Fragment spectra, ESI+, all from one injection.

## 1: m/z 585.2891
203.0526 5 C6H12NaO6+
251.7273 3
334.8602 3
359.1472 3
405.2251 62 C21H34NaO6+
407.2408 16 C21H36NaO6+
585.2874 100 precursor
Interpretation: Likely formula C27H46O12 ([M+Na]+, ion C27H46NaO12+). It comes off at 4.9 min.

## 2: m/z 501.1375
71.0499 7 C4H7O+
85.0290 5 C4H5O2+
105.0187 4 C3H5O4+
127.0391 6 C6H7O3+
163.0390 7 C9H7O3+
164.0425 4
170.1049 4
200.1152 4
235.1692 9 C15H23O2+
243.0480 9 C8H12NaO7+
245.0634 13 C8H14NaO7+
253.1795 6
287.0374 38 C9H12NaO9+
289.0532 56 C9H14NaO9+
415.1352 4 C20H24NaO8+
457.1471 22 C22H26NaO9+
457.2427 5
501.1372 100 precursor
Interpretation: Likely formula C23H26O11 ([M+Na]+, ion C23H26NaO11+). It comes off at 4.9 min.

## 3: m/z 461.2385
85.0290 6 C4H5O2+
95.0860 6 C7H11+
99.0808 8 C6H11O+
105.0186 6 C3H5O4+
107.0859 6 C8H11+
121.1014 12 C9H13+
127.0391 6 C6H7O3+
177.1638 100 C13H21+
195.1744 24 C13H23O+
213.1849 36 C13H25O2+
Interpretation: Composition C22H37O10+; not identified further. It comes off at 5.0 min.

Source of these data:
Sample origin: Cirsium pitcheri
Acquired on: Orbitrap Fusion
Sample: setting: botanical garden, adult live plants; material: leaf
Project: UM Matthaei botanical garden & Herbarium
Keywords: Plant peptides
